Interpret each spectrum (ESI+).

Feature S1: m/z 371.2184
+++ [>20%]: 84.0815 [C5H10N+]	89.0604 [C4H9O2+]	289.1918 [C17H25N2O2+ (loss of CH6O4)]	307.2024 [C17H27N2O3+ (loss of CH2O2 + H2O)]	353.2082 [C18H29N2O5+ (loss of H2O)]
++ [5-20%]: 70.0660 [C4H8N+]	72.0816 [C4H10N+]	73.0477	82.0659 [C5H8N+]	86.0972 [C5H12N+]	91.0581	110.0719	116.0711 [C5H10NO2+]	130.0867 [C6H12NO2+]	133.0863 [C6H13O3+]	285.0106
+ [<5%]: 197.0925 [C9H13N2O3+ (loss of C9H18O3)]	335.1982 [C18H27N2O4+ (loss of 2 H2O)]
-> Ion formula probably C18H31N2O6+. Retention 9.7 min.

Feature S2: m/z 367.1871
+++ [>20%]: 121.0401 [C6H5N2O+]	139.0506 [C6H7N2O2+]	349.1768 [C18H25N2O5+ (loss of H2O)]	367.1874 [C18H27N2O6+ (precursor)]
++ [5-20%]: 70.0660 [C4H8N+]	72.0817 [C4H10N+]	81.0343 [C5H5O+]	83.0863 [C6H11+]	84.0816 [C5H10N+]	86.0972 [C5H12N+]	110.0719	116.0712 [C5H10NO2+]	193.1229 [C12H17O2+ (loss of C6H10N2O4)]	211.1332 [C12H19O3+ (loss of C6H8N2O3)]	322.1309 [C16H20NO6+ (loss of C2H7N)]	323.1980 [C17H27N2O4+ (loss of CO2)]	331.1654 [C18H23N2O4+ (loss of 2 H2O)]
+ [<5%]: 85.0292 [C4H5O2+]	95.0499 [C6H7O+]	95.0610 [C5H7N2+]	130.0868 [C6H12NO2+]	147.1174 [C11H15+]	175.1114
-> Ion formula probably C18H27N2O6+. Retention 9.7 min.

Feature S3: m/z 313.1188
+++ [>20%]: 126.0553 [C6H8NO2+ (loss of C11H9NO2)]	184.0608 [C8H10NO4+ (loss of C9H7N)]	188.0709 [C11H10NO2+ (loss of C6H7NO2)]	313.1180 [C17H17N2O4+ (precursor)]
++ [5-20%]: 138.0552 [C7H8NO2+ (loss of C10H9NO2)]	146.0603 [C9H8NO+ (loss of C8H9NO3)]
+ [<5%]: 130.0654 [C9H8N+ (loss of C8H9NO4)]	136.0396 [C7H6NO2+ (loss of C10H11NO2)]	170.0603 [C11H8NO+ (loss of C6H9NO3)]
-> Ion C17H17N2O4+, likely [M+H]+ of C17H16N2O4; structure open. Retention 9.7 min.
Chance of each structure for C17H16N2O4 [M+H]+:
- Calipyridone C, Cc1cc(O)cc(=O)n1C(Cc1c[nH]c2ccccc12)C(=O)O 0.50
- 2-(2,6-dihydroxyanilino)-3-(1H-indol-3-yl)propanoic acid, O=C(O)C(Cc1c[nH]c2ccccc12)Nc1c(O)cccc1O 0.03
- other 0.47

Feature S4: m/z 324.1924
+++ [>20%]: 84.0815 [C5H10N+]	191.0821 [C10H11N2O2+ (loss of C6H15NO2)]	236.1762 [C13H22N3O+ (loss of C3H4O3)]	278.1870 [C15H24N3O2+ (loss of CH2O2)]	282.1821 [C14H24N3O3+ (loss of C2H2O)]	307.1299	324.1924 [C16H26N3O4+ (precursor)]
++ [5-20%]: 60.0566	69.0344 [C4H5O+]	70.0660 [C4H8N+]	72.0817 [C4H10N+]	81.0343 [C5H5O+]	86.0972 [C5H12N+]	99.0446 [C5H7O2+]	110.0719 [C5H8N3+]	114.0667 [C4H8N3O+]	116.0711 [C5H10NO2+]	128.0711 [C6H10NO2+ (loss of C10H16N2O2)]	130.0867 [C6H12NO2+ (loss of C10H14N2O2)]	144.1023 [C7H14NO2+ (loss of C9H12N2O2)]	152.0575	156.0771 [C6H10N3O2+ (loss of C10H16O2)]	192.0657 [C10H10NO3+ (loss of C6H16N2O)]	193.0692	221.1655 [C13H21N2O+ (loss of C3H5NO3)]	306.1781
+ [<5%]: 120.0814 [C8H10N+]	127.0871 [C6H11N2O+ (loss of C10H15NO3)]
-> Ion C16H26N3O4+, likely [M+H]+ of C16H25N3O4; structure open. Retention 9.7 min.

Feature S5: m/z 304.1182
+++ [>20%]: 70.0660 [C4H8N+]	72.0816 [C4H10N+]	84.0815 [C5H10N+]	201.0665	226.1077	244.1913	245.0811 [C14H13O4+ (loss of C2H5NO)]	258.1138 [C15H16NO3+ (loss of CH2O2)]
++ [5-20%]: 84.0452 [C4H6NO+]	86.0972 [C5H12N+]	110.0719	114.0669	116.0712 [C5H10NO2+ (loss of C11H8O3)]	118.0505 [C4H8NO3+ (loss of C12H10O2)]	119.0734	120.0813 [C8H10N+ (loss of C8H8O5)]	130.0866 [C6H12NO2+ (loss of C10H6O3)]	139.0392 [C7H7O3+ (loss of C9H11NO2)]	144.1023	145.1058	156.0772	180.1022 [C10H14NO2+ (loss of C6H4O3)]	188.0712 [C11H10NO2+ (loss of C5H8O3)]	209.0605 [C14H9O2+ (loss of C2H9NO3)]	241.0857	245.0575	286.1078 [C16H16NO4+ (loss of H2O)]	287.0866
-> Composition C16H18NO5+; not identified further. Retention 9.7 min.

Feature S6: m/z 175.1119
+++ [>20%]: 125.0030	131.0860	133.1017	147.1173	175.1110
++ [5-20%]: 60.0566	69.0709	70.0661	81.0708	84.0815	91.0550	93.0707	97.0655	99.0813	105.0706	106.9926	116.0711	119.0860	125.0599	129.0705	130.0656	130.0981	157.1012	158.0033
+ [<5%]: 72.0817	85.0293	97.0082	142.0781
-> No annotation. Retention 9.7 min.

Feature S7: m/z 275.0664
+++ [>20%]: 257.0564 [C13H9N2O4+ (loss of H2O)]	275.0672 [C13H11N2O5+ (precursor)]
++ [5-20%]: 70.0660	72.0817	84.0816	95.0863	110.0720	121.1018	184.0635 [C11H8N2O+•]	199.0507 [C11H7N2O2+ (loss of C2H4O3)]	212.0586 [C12H8N2O2+•]	213.0663 [C12H9N2O2+ (loss of CH2O3)]	228.1023	229.1054	239.0457 [C13H7N2O3+ (loss of 2 H2O)]	258.1248
+ [<5%]: 76.0402	81.0706	86.0973	93.0706	107.0862	116.0713	119.0861	130.0866	133.1017	135.1175	163.1120	221.1543
-> Ion C13H11N2O5+, likely [M+H]+ of C13H10N2O5; structure open. Retention 9.7 min.

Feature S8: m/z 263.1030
+++ [>20%]: 157.0764 [C10H9N2+ (loss of C3H6O4)]	175.0873 [C10H11N2O+ (loss of C3H4O3)]	203.0822 [C11H11N2O2+ (loss of C2H4O2)]	221.0926 [C11H13N2O3+ (loss of C2H2O)]
++ [5-20%]: 70.0660 [C4H8N+ (loss of C9H7NO4)]	83.0499 [C5H7O+ (loss of C8H8N2O3)]	84.0816 [C5H10N+ (loss of C8H5NO4)]	107.0861 [C8H11+ (loss of C5H4N2O4)]	110.0719	115.0759 [C6H11O2+ (loss of C7H4N2O2)]	116.0711 [C5H10NO2+ (loss of C8H5NO2)]	120.0813 [C8H10N+ (loss of C5H5NO4)]	130.0657 [C9H8N+ (loss of C4H7NO4)]	158.0606 [C10H8NO+ (loss of C3H7NO3)]	191.1073 [C12H15O2+ (loss of CN2O2)]	209.1179	217.0977 [C12H13N2O2+ (loss of CH2O2)]	235.1279	245.0934 [C13H13N2O3+ (loss of H2O)]
+ [<5%]: 97.0655 [C6H9O+ (loss of C7H6N2O3)]	109.1018	163.1120 [C11H15O+ (loss of C2N2O3)]	199.1124	234.1241	263.1031 [C13H15N2O4+ (precursor)]
-> Ion C13H15N2O4+, likely [M+H]+ of C13H14N2O4; structure open. Retention 9.7 min.
Chance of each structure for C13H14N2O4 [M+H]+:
- CC(=O)N1C(C(=O)O)CC2(O)c3ccccc3NC12 0.23
- 2-acetamido-3-(2-oxo-1,3-dihydroindol-3-yl)propanoic acid, CC(=O)NC(CC1C(=O)Nc2ccccc21)C(=O)O 0.06
- 2-[acetyl(hydroxy)amino]-3-(1H-indol-3-yl)propanoic acid, CC(=O)N(O)C(Cc1c[nH]c2ccccc12)C(=O)O 0.03
- other 0.68

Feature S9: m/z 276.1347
+++ [>20%]: 70.0660 [C4H8N+]	214.1345 [C13H16N3+ (loss of CH2O3)]	258.1244 [C14H16N3O2+ (loss of H2O)]	276.1347 [C14H18N3O3+ (precursor)]
++ [5-20%]: 72.0817 [C4H10N+]	84.0815 [C5H10N+ (loss of C9H8N2O3)]	86.0972 [C5H12N+ (loss of C9H6N2O3)]	110.0719 [C5H8N3+ (loss of C9H10O3)]	165.0914 [C10H13O2+ (loss of C4H5N3O)]	230.1293 [C13H16N3O+ (loss of CH2O2)]	258.0606
+ [<5%]: 116.0712 [C5H10NO2+ (loss of C9H8N2O)]
-> Composition C14H18N3O3+; not identified further. Retention 9.7 min.

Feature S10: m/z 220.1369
+++ [>20%]: 97.1019 [C7H13+ (loss of C3H9NO2S)]	125.0965 [C8H13O+ (loss of C2H9NOS)]	143.1071 [C8H15O2+ (loss of C2H7NS)]	203.1107 [C10H19O2S+ (loss of NH3)]
++ [5-20%]: 55.0552 [C4H7+ (loss of C6H15NO2S)]	61.0116 [C2H5S+ (loss of C8H17NO2)]	83.0863 [C6H11+ (loss of C4H11NO2S)]	84.0816 [C5H10N+ (loss of C5H12O2S)]	107.0862 [C8H11+ (loss of C2H11NO2S)]	110.0719	115.0582 [C6H11S+ (loss of C4H11NO2)]
+ [<5%]: 69.0344 [C4H5O+ (loss of C6H17NOS)]	72.0816 [C4H10N+ (loss of C6H12O2S)]	81.0707 [C6H9+ (loss of C4H13NO2S)]
-> Composition C10H22NO2S+; not identified further. Likely class: Lactones. Retention 9.7 min.

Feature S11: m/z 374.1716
+++ [>20%]: 82.0659 [C5H8N+]	84.0815 [C5H10N+]	128.0710 [C6H10NO2+]	130.0867 [C6H12NO2+]	309.2180	355.2235	356.2275
++ [5-20%]: 70.0660 [C4H8N+]	72.0816 [C4H10N+]	85.0848	86.0971 [C5H12N+]	110.0719 [C5H8N3+]	114.0555 [C5H8NO2+]	116.0711 [C5H10NO2+]	120.0813 [C8H10N+]	129.1026 [C6H13N2O+]	147.1131 [C6H15N2O2+]	179.0708 [C10H11O3+ (loss of C9H13N3O2)]	188.0711 [C11H10NO2+ (loss of C8H14N2O3)]	191.1071 [C12H15O2+ (loss of C7H9N3O3)]	201.1033 [C12H13N2O+ (loss of C7H11NO4)]	209.0812 [C11H13O4+ (loss of C8H11N3O)]	227.1279 [C12H19O4+ (loss of C7H5N3O)]	278.1031 [C14H16NO5+ (loss of C5H8N2)]	279.1065	291.2075	310.2223	374.1734 [C19H24N3O5+ (precursor)]
-> Ion C19H24N3O5+, likely [M+H]+ of C19H23N3O5; structure open. Likely class: Carboxylic acids and derivatives. Retention 9.8 min.

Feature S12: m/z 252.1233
+++ [>20%]: 84.0815 [C5H10N+ (loss of C8H8O4)]	86.0608 [C4H8NO+ (loss of C9H10O3)]	107.0497 [C7H7O+ (loss of C6H11NO3)]	234.1488
++ [5-20%]: 70.0660 [C4H8N+ (loss of C9H10O4)]	72.0816 [C4H10N+ (loss of C9H8O4)]	86.0971 [C5H12N+ (loss of C8H6O4)]	87.0448 [C4H7O2+ (loss of C9H11NO2)]	104.0712 [C4H10NO2+ (loss of C9H8O2)]	110.0719	112.1126 [C7H14N+ (loss of C6H4O4)]	114.0667	116.0711 [C5H10NO2+ (loss of C8H8O2)]	120.0814 [C8H10N+ (loss of C5H8O4)]	130.0867 [C6H12NO2+ (loss of C7H6O2)]	137.0461	151.0394 [C8H7O3+ (loss of C5H11NO)]	188.1071 [C12H14NO+ (loss of CH2O2 + H2O)]	206.1160	206.1535	234.0765	234.1127 [C13H16NO3+ (loss of H2O)]	252.1241 [C13H18NO4+ (precursor)]
+ [<5%]: 81.0708 [C6H9+ (loss of C7H9NO4)]	93.0706 [C7H9+ (loss of C6H9NO4)]	129.1028	156.0779	206.0811 [C11H12NO3+ (loss of C2H6O)]
-> Ion C13H18NO4+, likely [M+H]+ of C13H17NO4; structure open. Likely class: Carboxylic acids and derivatives. Retention 9.8 min.
Chance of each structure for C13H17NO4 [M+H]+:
- O=C(O)CCCNC(=O)CCc1ccc(O)cc1 (in silico) 0.17
- other 0.83

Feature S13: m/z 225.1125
+++ [>20%]: 119.0860 [C9H11+ (loss of C3H6O4)]	147.0808 [C10H11O+ (loss of C2H6O3)]	161.0964 [C11H13O+ (loss of CH2O2 + H2O)]	179.1071 [C11H15O2+ (loss of CH2O2)]	189.0915 [C12H13O2+ (loss of 2 H2O)]	207.1016 [C12H15O3+ (loss of H2O)]
++ [5-20%]: 84.0826	105.0705 [C8H9+ (loss of C4H8O4)]	125.0842	133.1016 [C10H13+ (loss of C2H4O4)]	143.0859 [C11H11+ (loss of CH6O4)]	155.0707 [C8H11O3+ (loss of C4H6O)]	161.1325	163.1121 [C11H15O+ (loss of CH2O3)]	165.0914 [C10H13O2+ (loss of C2H4O2)]	183.0653 [C9H11O4+ (loss of C3H6)]	225.1095
+ [<5%]: 91.0559	125.0602 [C7H9O2+ (loss of C5H8O2)]	207.1372
-> Ion C12H17O4+, likely [M+H]+ of C12H16O4; structure open. Retention 9.8 min.

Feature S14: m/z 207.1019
+++ [>20%]: 119.0861 [C9H11+ (loss of C3H4O3)]	133.1016 [C10H13+ (loss of C2H2O3)]	147.0809 [C10H11O+ (loss of C2H4O2)]	161.0965 [C11H13O+ (loss of CH2O2)]	189.0916 [C12H13O2+ (loss of H2O)]
++ [5-20%]: 79.0551 [C6H7+ (loss of C6H8O3)]	81.0343	84.0816	91.0550 [C7H7+ (loss of C5H8O3)]	93.0706 [C7H9+ (loss of C5H6O3)]	95.0499	105.0705 [C8H9+ (loss of C4H6O3)]	107.0861 [C8H11+ (loss of C4H4O3)]	117.0705 [C9H9+ (loss of C3H6O3)]	129.0704 [C10H9+ (loss of C2H6O3)]	143.0860 [C11H11+ (loss of CH2O2 + H2O)]	145.0652 [C10H9O+ (loss of C2H6O2)]	161.1327	162.0553	163.1124 [C11H15O+ (loss of CO2)]	179.1066 [C11H15O2+ (loss of CO)]	207.1002 [C12H15O3+ (precursor)]
+ [<5%]: 70.0660	72.0817	121.1017 [C9H13+ (loss of C3H2O3)]	133.0648	147.1174	189.1275
-> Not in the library, but it fragments like 2-Methyl-3-methoxy-4-phenylbutyric acid (COC(Cc1ccccc1)C(C)C(=O)O) offset by -2.0157 = -H2. That gives C12H14O3 ([M+H]+). The scaffold is a hypothesis. May be an in-source fragment of S13. Retention 9.8 min.

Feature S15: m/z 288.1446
+++ [>20%]: 149.0964 [C10H13O+ (loss of C3H9NO5)]	177.0914 [C11H13O2+ (loss of C2H9NO4)]	195.1022 [C11H15O3+ (loss of C2H7NO3)]	213.1127 [C11H17O4+ (loss of C2H5NO2)]
++ [5-20%]: 76.0401 [C2H6NO2+]	84.0815 [C5H10N+]	93.0705 [C7H9+ (loss of C6H13NO6)]	107.0861 [C8H11+ (loss of C5H11NO6)]	121.1017 [C9H13+ (loss of C4H9NO6)]	139.0757 [C8H11O2+ (loss of C5H11NO4)]	157.0864 [C8H13O3+ (loss of C5H9NO3)]	167.1071 [C10H15O2+ (loss of C3H7NO4)]	198.0484	214.1077 [C10H16NO4+ (loss of C3H6O2)]	224.1285 [C12H18NO3+ (loss of CH2O2 + H2O)]	252.1237 [C13H18NO4+ (loss of 2 H2O)]	270.1348 [C13H20NO5+ (loss of H2O)]
+ [<5%]: 102.0556 [C4H8NO2+ (loss of C9H14O4)]	151.1121 [C10H15O+ (loss of C3H7NO5)]
-> Ion C13H22NO6+, likely [M+H]+ of C13H21NO6; structure open. Likely class: Carboxylic acids and derivatives. Retention 9.8 min.

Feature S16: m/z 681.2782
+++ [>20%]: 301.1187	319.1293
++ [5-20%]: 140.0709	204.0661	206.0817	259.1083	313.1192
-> No confident match or formula. Retention 9.8 min.

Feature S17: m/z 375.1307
+++ [>20%]: 70.0660 [C4H8N+]	72.0817 [C4H10N+]	84.0815 [C5H10N+]	86.0972 [C5H12N+]	97.0291 [C5H5O2+]	116.0711 [C5H10NO2+]	216.1237	243.0883 [C12H11N4O2+ (loss of C5H8O4)]	357.1197 [C17H17N4O5+ (loss of H2O)]	375.1299 [C17H19N4O6+ (precursor)]
++ [5-20%]: 73.0292 [C3H5O2+]	84.0452 [C4H6NO+]	85.0292 [C4H5O2+]	95.0499 [C6H7O+]	110.0719 [C5H8N3+]	114.0667 [C4H8N3O+]	115.0395 [C5H7O3+]	120.0814 [C8H10N+]	128.0710 [C6H10NO2+]	130.0867 [C6H12NO2+]	142.0867 [C7H12NO2+]	146.1656	147.1127	200.1286	211.1091 [C10H15N2O3+ (loss of C7H4N2O3)]	285.0995 [C14H13N4O3+ (loss of C3H6O3)]	315.1742	339.1106 [C17H15N4O4+ (loss of 2 H2O)]
-> Ion C17H19N4O6+, likely [M+H]+ of C17H18N4O6; structure open. Likely class: Pteridines and derivatives. Retention 9.8 min.
Chance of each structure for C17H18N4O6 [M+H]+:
- Vitamin B2 aldehyde, Cc1cc2nc3c(=O)[nH]c(=O)nc-3n(CC(O)C(O)C(O)C=O)c2cc1C 0.21
- Cc1cc2nc3c(=O)[nH]c(=O)nc-3n(CC3OC(O)C(O)C3O)c2cc1C 0.14
- other 0.65

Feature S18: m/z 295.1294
+++ [>20%]: 139.0506 [C6H7N2O2+ (loss of C8H12O3)]	295.1302 [C14H19N2O5+ (precursor)]
++ [5-20%]: 69.0708 [C5H9+]	84.0816 [C5H10N+]	86.0972 [C5H12N+]	93.0706 [C7H9+]	95.0611 [C5H7N2+]	121.0402 [C6H5N2O+ (loss of C8H14O4)]	123.0558 [C6H7N2O+ (loss of C8H12O4)]	177.0550 [C10H9O3+ (loss of C4H10N2O2)]	207.1498 [C12H19N2O+ (loss of C2O4)]	233.1292 [C13H17N2O2+ (loss of CH2O3)]
+ [<5%]: 70.0660 [C4H8N+]	72.0817 [C4H10N+]	141.0662 [C6H9N2O2+ (loss of C8H10O3)]	251.1396 [C13H19N2O3+ (loss of CO2)]
-> Composition C14H19N2O5+; not identified further. Retention 9.8 min.

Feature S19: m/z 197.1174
+++ [>20%]: 83.0499 [C5H7O+ (loss of C6H10O2)]	109.0654 [C7H9O+ (loss of C4H8O2)]	109.1018 [C8H13+ (loss of C3H4O3)]	113.0602 [C6H9O2+ (loss of C5H8O)]	133.1016 [C10H13+ (loss of CH2O2 + H2O)]	137.0965 [C9H13O+ (loss of C2H4O2)]	151.0395	179.0709	179.1069 [C11H15O2+ (loss of H2O)]	197.1176 [C11H17O3+ (precursor)]
++ [5-20%]: 69.0344 [C4H5O+ (loss of C7H12O2)]	71.0500 [C4H7O+ (loss of C7H10O2)]	81.0706 [C6H9+ (loss of C5H8O3)]	93.0705 [C7H9+ (loss of C4H8O3)]	95.0498 [C6H7O+ (loss of C5H10O2)]	95.0862 [C7H11+ (loss of C4H6O3)]	97.0655 [C6H9O+ (loss of C5H8O2)]	105.0705 [C8H9+ (loss of C3H8O3)]	107.0861 [C8H11+ (loss of C3H6O3)]	119.0860	123.0446 [C7H7O2+ (loss of C4H10O)]	125.0602 [C7H9O2+ (loss of C4H8O)]	137.0600 [C8H9O2+ (loss of C3H8O)]	139.0757 [C8H11O2+ (loss of C3H6O)]	141.0550 [C7H9O3+ (loss of C4H8)]	151.0759 [C9H11O2+ (loss of C2H6O)]	151.1120 [C10H15O+ (loss of CH2O2)]	161.0965 [C11H13O+ (loss of 2 H2O)]
-> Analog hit: 3-hydroxy-4-decenoic acid | CCCCCC=CC(O)CC(=O)O | [M+H-H2O]+ | delta +27.9949 | +CO. That gives C11H17O3+. Treat the relationship as a lead only. Retention 9.8 min.

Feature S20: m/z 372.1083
+++ [>20%]: 146.0604 [C9H8NO+]	191.0344 [C10H7O4+ (loss of C9H11NO3)]
++ [5-20%]: 70.0660 [C4H8N+]	84.0816 [C5H10N+]	86.0972	116.0711 [C5H10NO2+]	165.0551 [C9H9O3+]	209.0450 [C10H9O5+ (loss of C9H9NO2)]	295.0848	318.0770 [C19H12NO4+ (loss of 3 H2O)]	336.0876 [C19H14NO5+ (loss of 2 H2O)]
+ [<5%]: 172.0397 [C10H6NO2+]	266.0818 [C16H12NO3+ (loss of C3H6O4)]	292.0980 [C18H14NO3+ (loss of CH4O4)]	294.0769 [C17H12NO4+ (loss of C2H6O3)]
-> Ion C19H18NO7+, likely [M+H]+ of C19H17NO7; structure open. Retention 9.8 min.

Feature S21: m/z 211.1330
+++ [>20%]: 133.1014 [C10H13+ (loss of C2H6O3)]	147.1170 [C11H15+ (loss of CH2O2 + H2O)]	151.1119 [C10H15O+ (piece *C1CCC(=O)C1CC=CCC)]	193.1227 [C12H17O2+ (loss of H2O)]
++ [5-20%]: 67.0551 [C5H7+ (loss of C7H12O3)]	69.0707 [C5H9+ (piece *CC=CCC)]	71.0499 [C4H7O+ (loss of C8H12O2)]	81.0706 [C6H9+ (loss of C6H10O3)]	91.0548 [C7H7+ (loss of C5H12O3)]	93.0705 [C7H9+ (loss of C5H10O3)]	105.0704 [C8H9+ (loss of C4H10O3)]	107.0860 [C8H11+ (loss of C4H8O3)]	109.0653 [C7H9O+ (loss of C5H10O2)]	119.0859 [C9H11+ (loss of C3H8O3)]	131.0859 [C10H11+ (loss of C2H8O3)]	137.0599 [C8H9O2+ (loss of C4H10O)]	149.0964 [C10H13O+ (loss of C2H6O2)]	155.0704 [C8H11O3+ (piece *CC1C(=O)CCC1CC(=O)O)]	175.1120 [C12H15O+ (loss of 2 H2O)]	211.1332 [C12H19O3+ (precursor)]
+ [<5%]: 79.0549 [C6H7+ (loss of C6H12O3)]	165.1277 [C11H17O+ (loss of CH2O2)]
-> C12H18O3, seen as [M+H]+. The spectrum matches Jasmonic acid, C(C)C=CCC1C(=O)CCC1CC(=O)O (MSI level 2). Compound class: Lipids and lipid-like molecules / Fatty Acyls. Retention 9.8 min.

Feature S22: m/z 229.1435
+++ [>20%]: 71.0500 [C4H7O+ (loss of C8H14O3)]	91.0549 [C7H7+ (loss of C5H14O4)]	133.1015 [C10H13+ (loss of C2H8O4)]	147.1172 [C11H15+ (loss of CH6O4)]	175.1122 [C12H15O+ (loss of 3 H2O)]	193.1229 [C12H17O2+ (loss of 2 H2O)]
++ [5-20%]: 67.0551 [C5H7+ (loss of C7H14O4)]	79.0550 [C6H7+ (loss of C6H14O4)]	81.0707 [C6H9+ (loss of C6H12O4)]	93.0705 [C7H9+ (loss of C5H12O4)]	105.0705 [C8H9+ (loss of C4H12O4)]	107.0498 [C7H7O+ (loss of C5H14O3)]	107.0861 [C8H11+ (loss of C4H10O4)]	109.0654 [C7H9O+ (loss of C5H12O3)]	109.1018 [C8H13+ (loss of C4H8O4)]	119.0860 [C9H11+ (loss of C3H10O4)]	121.1016 [C9H13+ (loss of C3H8O4)]	125.0602 [C7H9O2+ (loss of C5H12O2)]	131.0859 [C10H11+ (loss of C2H10O4)]	147.0808 [C10H11O+ (loss of C2H10O3)]	149.0965 [C10H13O+ (loss of C2H8O3)]	151.0759 [C9H11O2+ (loss of C3H10O2)]	151.1122 [C10H15O+ (loss of C2H6O3)]	165.0551	165.1279 [C11H17O+ (loss of CH2O2 + H2O)]
+ [<5%]: 133.0658 [C9H9O+ (loss of C3H12O3)]	134.1049	165.0913 [C10H13O2+ (loss of C2H8O2)]
-> Ion C12H21O4+, likely [M+H]+ of C12H20O4; structure open. Retention 9.8 min.

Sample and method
Species: Mus musculus
Mass spectrometer: Q-Exactive
Preparation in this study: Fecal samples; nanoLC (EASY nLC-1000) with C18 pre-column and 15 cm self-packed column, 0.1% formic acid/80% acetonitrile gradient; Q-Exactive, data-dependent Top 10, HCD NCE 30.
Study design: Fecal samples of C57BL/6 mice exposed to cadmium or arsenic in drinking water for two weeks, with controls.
Material: feces
Method: nanoLC Q-Exactive positive DDA
Medium: drinking water
Strain: C57BL/6
Time: 2 weeks exposure
Title: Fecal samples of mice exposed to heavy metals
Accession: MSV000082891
